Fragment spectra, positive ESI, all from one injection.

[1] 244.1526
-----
244.1536(100) "C12H22NO4+ (precursor)"
187.0951(6) "C9H15O4+ loss of C3H7N"
187.0645(5)
185.0796(20) "C9H13O4+ loss of C3H9N"
183.1103(5)
175.1218(6)
158.9935(5)
154.9461(5)
144.1019(5) "C7H14NO2+ loss of C5H8O2"
126.0975(7)
112.0509(5)
110.0752(6)
98.9744(5)
85.0279(58) "C4H5O2+ loss of C8H17NO2"
-----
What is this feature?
CAR 5:1, C12H21NO4, [M+H]+; acylcarnitine by its class-specific fragments. Eluted at 3.4 min.

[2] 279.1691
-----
279.1699(83) "C15H23N2O3+ (precursor)"
166.0852(4)
139.1115(3)
132.1005(3) "C6H14NO2+ loss of C9H9NO"
121.0811(10)
120.0794(100) "C8H10N+ loss of C7H13NO3"
86.0961(12) "C5H12N+ loss of C10H11NO3"
-----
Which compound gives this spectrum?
Putatively H-Phe-Leu-OH (C15H22N2O3, [M+H]+): CC(C)CC(NC(=O)C(N)Cc1ccccc1)C(=O)O Alternative with the same formula: Phenylalanylisoleucine (CCC(C)C(NC(=O)C(N)Cc1ccccc1)C(=O)O). Compound class: Carboxylic acids and derivatives. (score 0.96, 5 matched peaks). Eluted at 4.1 min.

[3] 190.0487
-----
190.0482(100) "C10H8NO3+ (precursor)"
178.0754(2)
173.0470(5)
172.0373(12) "C10H6NO2+ loss of H2O"
162.0533(27) "C9H8NO2+ loss of CO"
154.9411(3)
145.0480(3)
144.0442(37) "C9H6NO+ loss of CH2O2"
132.0016(2)
130.9617(2)
128.9759(2)
128.0252(2)
116.0467(5)
110.0745(2)
-----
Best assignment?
C10H8NO3+; most likely C10H7NO3 as [M+H]+. No structure assigned. Eluted at 3.3 min.
Candidates for C10H7NO3 [M+H]+, with the chance of each: Kynurenic acid, O=C(O)c1cc(=O)c2ccccc2[nH]1 0.30; 8-hydroxy-2-quinolinecarboxylic acid, O=C(O)c1ccc2cccc(O)c2n1 0.09; not listed 0.61

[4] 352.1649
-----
352.1640(81) "C20H22N3O3+ (precursor)"
326.1668(5)
319.9763(5)
270.9190(6)
226.1571(6)
205.0948(39) "C11H13N2O2+ loss of C9H9NO"
197.0803(5)
188.0679(30) "C11H10NO2+ loss of C9H12N2O"
184.0779(4)
169.0373(4)
146.0614(6)
144.0804(8)
130.0621(7)
120.0802(100) "C8H10N+"
-----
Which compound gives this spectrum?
Level 3: C20H21N3O3 | [M+H]+ | H-phe-trp-oh or isomer | NC(Cc1ccccc1)C(=O)NC(Cc1c[nH]c2ccccc12)C(=O)O. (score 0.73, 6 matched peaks). Eluted at 4.4 min.

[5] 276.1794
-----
276.1794(100) "C13H26NO5+ (precursor)"
217.1059(2) "C10H17O5+ loss of C3H9N"
199.0952(1) "C10H15O4+ loss of C3H11NO"
145.0501(4)
115.0736(1) "C6H11O2+ loss of C7H15NO3"
103.0382(2) "C4H7O3+ loss of C9H19NO2"
97.0646(1) "C6H9O+ loss of C7H17NO4"
86.0306(1)
85.0271(13) "C4H5O2+ loss of C9H21NO3"
-----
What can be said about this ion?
Ion formula C13H26NO5+; adduct and structure open. Class: Fatty Acyls. Eluted at 3.2 min.

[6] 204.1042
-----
204.1044(100) "C9H18NO2S+ (precursor)"
188.0824(2)
187.0761(27) "C9H15O2S+ loss of NH3"
176.0404(2)
158.0991(17) "C8H16NS+ loss of CH2O2"
141.0719(3) "C8H13S+ loss of CH5NO2"
135.0048(1)
115.0558(3) "C6H11S+ loss of C3H7NO2"
104.9975(1)
100.1108(8) "C6H14N+ loss of C3H4O2S"
86.9891(3) "C3H3OS+ loss of C6H15NO"
83.0867(3)
81.0685(3) "C6H9+ loss of C3H9NO2S"
76.0201(3) "C2H6NS+ loss of C7H12O2"
-----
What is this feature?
C9H18NO2S+; most likely C9H17NO2S as [M+H]+. No structure assigned. Class: Carboxylic acids and derivatives. Eluted at 4.4 min.
Candidates for C9H17NO2S [M+H]+, with the chance of each: 2-pentyl-1,3-thiazolidine-4-carboxylic acid, CCCCCC1NC(C(=O)O)CS1 0.25; 2-pentan-2-yl-1,3-thiazolidine-4-carboxylic acid, CCCC(C)C1NC(C(=O)O)CS1 0.10; CC(C)CCC1NC(C(=O)O)CS1 (in silico) 0.06; not listed 0.59

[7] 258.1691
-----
258.1688(100) "C13H24NO4+ (precursor)"
239.0382(1)
215.9872(1)
200.0995(3)
200.0229(1)
199.0947(13) "C10H15O4+ loss of C3H9N"
173.9866(1)
158.9949(1)
155.9754(1)
144.1025(2)
102.1110(1)
86.0947(1) "C5H12N+ loss of C8H12O4"
86.0288(1)
85.0269(19) "C4H5O2+ loss of C9H19NO2"
-----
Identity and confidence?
CAR 6:1, C13H23NO4, [M+H]+; acylcarnitine by its class-specific fragments. Eluted at 3.8 min.

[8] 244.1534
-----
244.1512(100) "C12H22NO4+ (precursor)"
235.9518(7)
203.9680(9)
198.9473(8)
196.1327(9) "C11H18NO2+ loss of CH4O2"
173.9878(14)
158.9846(19)
141.9962(9)
137.0806(8) "C5H13O4+ loss of C7H9N"
129.0999(11)
124.0830(8)
116.0643(8)
85.0284(37) "C4H5O2+ loss of C8H17NO2"
83.0488(16) "C5H7O+ loss of C7H15NO3"
-----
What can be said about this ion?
[M+H]+ of CAR 5:1, C12H21NO4 (rule-based lipid annotation). Eluted at 3.3 min.

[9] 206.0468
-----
206.0466(100) "C7H12NO4S+ (precursor)"
164.9635(2)
161.0473(4)
160.0409(57) "C6H10NO2S+ loss of CH2O2"
136.0792(1)
134.0065(1)
133.0111(4)
132.0469(2)
132.0100(73) "C4H6NO2S+ loss of C3H6O2"
119.0799(2)
104.9992(3)
86.0049(8) "C3H4NS+ loss of C4H8O4"
-----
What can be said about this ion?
C7H12NO4S+; most likely C7H11NO4S as [M+H]+. No structure assigned. Class: Carboxylic acids and derivatives. Eluted at 3.6 min.
Candidates for C7H11NO4S [M+H]+, with the chance of each: 2-ethoxycarbonyl-1,3-thiazolidine-4-carboxylic acid, CCOC(=O)C1NC(C(=O)O)CS1 0.18; CC(C(=O)O)C1NC(C(=O)O)CS1 (in silico) 0.09; not listed 0.73

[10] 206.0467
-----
206.0472(100) "C7H12NO4S+ (precursor)"
188.0687(8)
183.0215(3)
161.0470(8)
161.0091(2)
160.0407(70) "C6H10NO2S+ loss of CH2O2"
145.0141(3)
133.0142(13)
132.0462(4)
132.0098(96) "C4H6NO2S+ loss of C3H6O2"
105.0000(5) "C3H5O2S+ loss of C4H7NO2"
102.0550(4) "C4H8NO2+ loss of C3H4O2S"
86.9889(6) "C3H3OS+ loss of C4H9NO3"
86.0046(22) "C3H4NS+ loss of C4H8O4"
-----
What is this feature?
C7H12NO4S+; most likely C7H11NO4S as [M+H]+. No structure assigned. Class: Carboxylic acids and derivatives. Eluted at 3.5 min.
Candidates for C7H11NO4S [M+H]+, with the chance of each: 2-ethoxycarbonyl-1,3-thiazolidine-4-carboxylic acid, CCOC(=O)C1NC(C(=O)O)CS1 0.18; CC(C(=O)O)C1NC(C(=O)O)CS1 (in silico) 0.09; not listed 0.73

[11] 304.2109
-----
304.2112(100) "C15H30NO5+ (precursor)"
245.1376(2) "C12H21O5+ loss of C3H9N"
227.1250(2) "C12H19O4+ loss of C3H11NO"
145.0490(3) "C6H9O4+ loss of C9H21NO"
144.1001(1) "C7H14NO2+ loss of C8H16O3"
125.0955(1) "C8H13O+ loss of C7H17NO4"
103.0360(1)
97.1015(1) "C7H13+"
86.0310(1)
85.0275(16) "C4H5O2+"
-----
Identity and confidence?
[M+H]+ of CAR 8:0;O, C15H29NO5 (rule-based lipid annotation). Eluted at 4.3 min.

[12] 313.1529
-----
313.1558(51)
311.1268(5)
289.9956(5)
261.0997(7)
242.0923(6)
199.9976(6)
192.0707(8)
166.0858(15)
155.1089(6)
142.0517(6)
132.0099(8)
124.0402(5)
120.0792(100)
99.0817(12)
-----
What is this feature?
No annotation. Eluted at 4.3 min.

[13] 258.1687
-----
258.1692(100) "C13H24NO4+ (precursor)"
247.1387(3)
245.1003(4)
199.0961(12) "C10H15O4+ loss of C3H9N"
195.0197(8)
180.0554(3)
172.0439(3)
158.9942(4)
155.9721(7)
144.1017(4) "C7H14NO2+ loss of C6H10O2"
132.9561(3)
125.0475(4)
115.0758(4) "C6H11O2+ loss of C7H13NO2"
85.0275(27) "C4H5O2+ loss of C9H19NO2"
-----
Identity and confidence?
Lipid: CAR 6:1 (C13H23NO4, [M+H]+). Eluted at 3.8 min.

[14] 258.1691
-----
258.1682(100) "C13H24NO4+ (precursor)"
240.1507(3)
237.0249(3)
222.0548(3)
216.0197(3)
199.0954(12) "C10H15O4+ loss of C3H9N"
177.0055(6)
166.9542(3)
158.9944(2)
155.9720(6)
144.0993(3)
132.9612(4)
97.0624(4)
85.0269(27) "C4H5O2+ loss of C9H19NO2"
-----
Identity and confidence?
CAR 6:1, C13H23NO4, [M+H]+; acylcarnitine by its class-specific fragments. Eluted at 3.8 min.

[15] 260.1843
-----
260.1851(100) "C13H26NO4+ (precursor)"
233.0291(1)
229.0515(1)
202.1156(2)
201.1107(14) "C10H17O4+ loss of C3H9N"
201.0227(2)
195.0173(2)
192.9930(1)
190.9689(2)
177.0079(3)
158.9928(3)
99.0785(1) "C6H11O+ loss of C7H15NO3"
98.9753(3)
85.0267(18) "C4H5O2+ loss of C9H21NO2"
-----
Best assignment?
Ion formula C13H26NO4+; adduct and structure open. Class: Fatty Acyls. Eluted at 4.0 min.

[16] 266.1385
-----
266.1384(100) "C14H20NO4+ (precursor)"
255.0395(3)
227.1079(4)
222.1039(4)
217.0706(6)
209.0721(3)
208.0715(3)
207.0637(22) "C11H11O4+ loss of C3H9N"
176.9998(4)
144.1011(5) "C7H14NO2+ loss of C7H6O2"
105.0333(8) "C7H5O+ loss of C7H15NO3"
102.0553(4) "C4H8NO2+ loss of C10H12O2"
98.9655(3)
85.0265(31) "C4H5O2+ loss of C10H15NO2"
-----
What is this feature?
Ion formula C14H20NO4+; adduct and structure open. Eluted at 3.7 min.

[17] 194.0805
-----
194.0805(89) "C10H12NO3+ (precursor)"
153.9769(3)
148.0743(9) "C9H10NO+ loss of CH2O2"
135.0419(5) "C8H7O2+ loss of C2H5NO"
119.0475(3)
92.0572(4)
91.0527(77) "C7H7+ benzyl/tropylium"
90.9309(2)
76.0383(100) "C2H6NO2+ loss of C8H6O"
-----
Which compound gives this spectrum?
Phenylacetylglycine, O=C(O)CNC(=O)Cc1ccccc1; C10H11NO3, [M+H]+. No standard was run. Class: Carboxylic acids and derivatives. Eluted at 3.7 min.
Candidates for C10H11NO3 [M+H]+, with the chance of each: Phenylacetylglycine, O=C(O)CNC(=O)Cc1ccccc1 0.91; not listed 0.09

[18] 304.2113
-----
304.2109(100) "C15H30NO5+ (precursor)"
245.1364(1) "C12H21O5+ loss of C3H9N"
227.1270(3) "C12H19O4+ loss of C3H11NO"
145.0480(4) "C6H9O4+ loss of C9H21NO"
144.1012(2) "C7H14NO2+ loss of C8H16O3"
125.0953(2) "C8H13O+ loss of C7H17NO4"
103.0394(1) "C4H7O3+"
97.1018(1)
86.0314(1)
85.0271(14) "C4H5O2+"
83.0832(1)
-----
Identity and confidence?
CAR 8:0;O, C15H29NO5, [M+H]+; acylcarnitine by its class-specific fragments. Only the carbons, unsaturation and extra oxygens of the chain are known. Eluted at 4.4 min.

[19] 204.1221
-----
204.1226(67) "C9H18NO4+ (precursor)"
193.2425(2)
186.1112(14) "C9H16NO3+ loss of H2O"
183.0222(2)
159.1219(9)
158.1164(100) "C8H16NO2+ loss of CH2O2"
132.1005(17) "C6H14NO2+ loss of C3H4O2"
117.0233(2)
102.0521(3)
86.0956(38) "C5H12N+ loss of C4H6O4"
-----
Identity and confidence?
Ion formula C9H18NO4+; adduct and structure open. Eluted at 4.1 min.

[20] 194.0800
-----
194.0793(61) "C10H12NO3+ (precursor)"
185.1030(2)
183.0583(2)
176.0713(4)
153.9800(4)
144.0431(3)
135.0432(5)
119.0510(4)
107.0474(2)
92.0557(5)
91.0536(64) "C7H7+ benzyl/tropylium"
76.0381(100) "C2H6NO2+ loss of C8H6O"
-----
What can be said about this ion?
Putatively Phenylacetylglycine (C10H11NO3, [M+H]+): O=C(O)CN=C(O)Cc1ccccc1. Class: Organic acids and derivatives / Carboxylic acids and derivatives. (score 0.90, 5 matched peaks). Eluted at 3.7 min.

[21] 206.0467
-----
206.0465(100) "C7H12NO4S+ (precursor)"
189.0679(2)
188.0716(3)
183.0267(2)
164.0196(2)
162.0347(2)
161.0408(2)
160.0412(57) "C6H10NO2S+ loss of CH2O2"
146.0586(2)
132.0488(2)
132.0102(66) "C4H6NO2S+ loss of C3H6O2"
102.0532(2)
86.9851(2)
86.0054(12) "C3H4NS+ loss of C4H8O4"
-----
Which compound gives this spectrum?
C7H12NO4S+; most likely C7H11NO4S as [M+H]+. No structure assigned. Class: Carboxylic acids and derivatives. Eluted at 3.6 min.
Candidates for C7H11NO4S [M+H]+, with the chance of each: 2-ethoxycarbonyl-1,3-thiazolidine-4-carboxylic acid, CCOC(=O)C1NC(C(=O)O)CS1 0.18; CC(C(=O)O)C1NC(C(=O)O)CS1 (in silico) 0.09; not listed 0.73

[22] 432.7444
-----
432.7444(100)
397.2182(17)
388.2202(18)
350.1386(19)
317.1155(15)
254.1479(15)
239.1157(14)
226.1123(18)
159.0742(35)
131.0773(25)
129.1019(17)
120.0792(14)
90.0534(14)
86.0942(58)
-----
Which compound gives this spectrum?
Unknown. Eluted at 4.5 min.

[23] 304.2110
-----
304.2110(100) "C15H30NO5+ (precursor)"
245.1371(2) "C12H21O5+ loss of C3H9N"
227.1283(3)
145.0482(3) "C6H9O4+ loss of C9H21NO"
144.1033(1)
143.1042(1)
125.0953(2) "C8H13O+ loss of C7H17NO4"
86.0299(1)
85.0272(12) "C4H5O2+"
-----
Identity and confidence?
Ion formula C15H30NO5+; adduct and structure open. Class: Fatty Acyls. Eluted at 4.4 min.

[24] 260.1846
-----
260.1841(100) "C13H26NO4+ (precursor)"
230.2137(1)
218.0286(1)
202.1171(2)
201.1099(9) "C10H17O4+ loss of C3H9N"
177.0058(2)
144.0988(3)
142.9997(1)
129.1024(1)
99.0788(1) "C6H11O+ loss of C7H15NO3"
98.9751(2)
86.0925(1)
86.0620(1)
85.0269(13) "C4H5O2+ loss of C9H21NO2"
-----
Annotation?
Ion formula C13H26NO4+; adduct and structure open. Eluted at 4.0 min.

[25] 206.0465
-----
206.0453(100) "C7H12NO4S+ (precursor)"
188.0676(15)
176.9826(5)
172.0572(3)
163.0206(5)
160.0405(58) "C6H10NO2S+ loss of CH2O2"
158.9756(5)
146.0587(8)
134.9568(3)
133.0105(4)
132.0442(4)
132.0099(90) "C4H6NO2S+ loss of C3H6O2"
102.0540(7) "C4H8NO2+ loss of C3H4O2S"
86.0045(18) "C3H4NS+ loss of C4H8O4"
-----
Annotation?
C7H12NO4S+; most likely C7H11NO4S as [M+H]+. No structure assigned. Class: Carboxylic acids and derivatives. Eluted at 3.4 min.
Candidates for C7H11NO4S [M+H]+, with the chance of each: 2-ethoxycarbonyl-1,3-thiazolidine-4-carboxylic acid, CCOC(=O)C1NC(C(=O)O)CS1 0.18; CC(C(=O)O)C1NC(C(=O)O)CS1 (in silico) 0.09; not listed 0.73

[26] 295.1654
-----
293.1711(7)
277.1071(8)
250.1638(10)
237.0862(8) "C11H13N2O4+ loss of C4H10"
227.9494(8)
182.0800(39) "C9H12NO3+ loss of C6H11NO"
136.0752(11) "C8H10NO+ loss of C7H13NO3"
132.0127(8)
128.0572(14)
105.0384(7)
87.0983(8)
86.0959(100) "C5H12N+"
85.0263(21)
84.0822(8)
-----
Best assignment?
C15H23N2O4+; most likely C15H22N2O4 as [M+H]+. No structure assigned. Eluted at 3.3 min.
Candidates for C15H22N2O4 [M+H]+, with the chance of each: H-Leu-Tyr-OH, CC(C)CC(N)C(=O)NC(Cc1ccc(O)cc1)C(=O)O 0.14; Ile-Tyr, CCC(C)C(N)C(=O)NC(Cc1ccc(O)cc1)C(=O)O 0.05; not listed 0.81

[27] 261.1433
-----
261.1440(100) "C11H21N2O5+ (precursor)"
245.1198(3)
244.1152(9) "C11H18NO5+ loss of NH3"
198.1116(14) "C10H16NO3+ loss of CH5NO2"
197.1330(4)
177.0074(8)
158.0143(4)
133.1062(3)
132.1019(60) "C6H14NO2+ loss of C5H7NO3"
130.0491(4) "C5H8NO3+ loss of C6H13NO2"
116.9842(5)
98.9754(8)
86.0950(40) "C5H12N+ loss of C6H9NO5"
84.0439(7) "C4H6NO+ loss of C7H15NO4"
-----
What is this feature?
C11H21N2O5+; most likely C11H20N2O5 as [M+H]+. No structure assigned. Class: Carboxylic acids and derivatives. Eluted at 3.2 min.
Candidates for C11H20N2O5 [M+H]+, with the chance of each: gamma-Glutamylleucine, CC(C)CC(NC(=O)CCC(N)C(=O)O)C(=O)O 0.30; gamma-Glu-Ile, CCC(C)C(NC(=O)CCC(N)C(=O)O)C(=O)O 0.14; not listed 0.56

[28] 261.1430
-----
261.1424(100) "C11H21N2O5+ (precursor)"
245.1169(2)
245.0912(2)
244.1167(13) "C11H18NO5+ loss of NH3"
237.0232(2)
198.1108(12) "C10H16NO3+ loss of CH5NO2"
195.0115(3)
177.0069(6)
158.9984(3)
133.1045(2)
132.1008(61) "C6H14NO2+ loss of C5H7NO3"
130.0476(4) "C5H8NO3+ loss of C6H13NO2"
98.9741(5)
86.0956(26) "C5H12N+ loss of C6H9NO5"
-----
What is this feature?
Level 3: C11H20N2O5 | [M+H]+ | gamma-Glutamylleucine or isomer | N(C(=O)CCC(N)C(=O)O)C(CC(C)C)C(=O)O. (Organic acids and derivatives > Carboxylic acids and derivatives). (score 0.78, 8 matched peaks). Eluted at 3.2 min.

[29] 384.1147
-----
384.1128(70) "C14H18N5O8+ (precursor)"
253.0754(11)
252.0709(100) "C9H10N5O4+ loss of C5H8O4"
235.1448(4)
234.0629(8)
192.0490(10)
188.0525(13)
185.0930(5)
162.0765(14) "C7H8N5+"
156.0746(4)
137.0693(5)
136.0607(23)
120.0802(5)
86.0955(5)
-----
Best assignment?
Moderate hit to S-N6-succinyladenosine, O=C(O)CC(Nc1ncnc2c1ncn2C1OC(CO)C(O)C1O)C(=O)O; C14H17N5O8 as [M+H]+. The formula is firmer than the structure. Belongs to Nucleosides, nucleotides, and analogues > Purine nucleosides. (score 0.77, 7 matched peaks). Eluted at 3.2 min.

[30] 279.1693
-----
279.1670(53) "C15H23N2O3+ (precursor)"
263.0912(5)
262.0743(4)
251.0400(3)
235.0308(4)
233.1619(5) "C14H21N2O+ loss of CH2O2"
224.0907(4)
219.0193(6)
195.0188(5)
188.1338(4)
166.0831(14)
137.0678(4)
120.0793(6) "C8H10N+ loss of C7H13NO3"
86.0955(100) "C5H12N+ loss of C10H11NO3"
-----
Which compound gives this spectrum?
C15H23N2O3+; most likely C15H22N2O3 as [M+H]+. No structure assigned. Eluted at 4.0 min.
Candidates for C15H22N2O3 [M+H]+, with the chance of each: H-Ile-Phe, CCC(C)C(N)C(=O)NC(Cc1ccccc1)C(=O)O 0.07; H-Leu-Phe-OH, CC(C)CC(N)C(=O)NC(Cc1ccccc1)C(=O)O 0.06; not listed 0.87

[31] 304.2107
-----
304.2103(100) "C15H30NO5+ (precursor)"
282.0982(1)
245.1364(3) "C12H21O5+ loss of C3H9N"
228.1492(1)
227.1301(2)
145.0473(4) "C6H9O4+ loss of C9H21NO"
144.1011(2) "C7H14NO2+ loss of C8H16O3"
143.1038(1)
127.0950(1)
125.0961(3) "C8H13O+ loss of C7H17NO4"
103.0373(1) "C4H7O3+"
97.1011(1) "C7H13+"
86.0942(1)
85.0277(16) "C4H5O2+"
-----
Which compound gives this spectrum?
CAR 8:0;O, C15H29NO5, [M+H]+; acylcarnitine by its class-specific fragments. Only the carbons, unsaturation and extra oxygens of the chain are known. Eluted at 4.4 min.

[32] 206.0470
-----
206.0475(95) "C7H12NO4S+ (precursor)"
183.0251(6)
182.0415(3)
174.9881(4)
174.1015(3)
166.0778(3)
166.0200(3)
165.0142(3)
163.0268(4)
160.0411(69) "C6H10NO2S+ loss of CH2O2"
146.0573(3)
132.9543(3)
132.0101(100) "C4H6NO2S+ loss of C3H6O2"
86.0069(6)
-----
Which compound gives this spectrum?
C7H12NO4S+; most likely C7H11NO4S as [M+H]+. No structure assigned. Class: Carboxylic acids and derivatives. Eluted at 3.6 min.
Candidates for C7H11NO4S [M+H]+, with the chance of each: 2-ethoxycarbonyl-1,3-thiazolidine-4-carboxylic acid, CCOC(=O)C1NC(C(=O)O)CS1 0.18; CC(C(=O)O)C1NC(C(=O)O)CS1 (in silico) 0.09; not listed 0.73

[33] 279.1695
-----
279.1684(100) "C15H23N2O3+ (precursor)"
257.0931(7)
219.1450(10)
213.0812(8)
206.1524(9) "C13H20NO+ loss of C2H3NO2"
181.0052(9)
166.0843(14) "C9H12NO2+ loss of C6H11NO"
146.0891(10)
139.9994(8)
139.1085(12)
121.0836(17)
120.0794(100) "C8H10N+ loss of C7H13NO3"
117.0678(7) "C9H9+ loss of C6H14N2O3"
86.0950(76) "C5H12N+ loss of C10H11NO3"
-----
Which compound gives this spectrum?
C15H23N2O3+; most likely C15H22N2O3 as [M+H]+. No structure assigned. Class: Carboxylic acids and derivatives. Eluted at 4.2 min.
Candidates for C15H22N2O3 [M+H]+, with the chance of each: H-Leu-Phe-OH, CC(C)CC(N)C(=O)NC(Cc1ccccc1)C(=O)O 0.22; not listed 0.78

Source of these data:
Sample origin: Mus musculus
Acquired on: maXis
Study: CalTech murine model autism study
MassIVE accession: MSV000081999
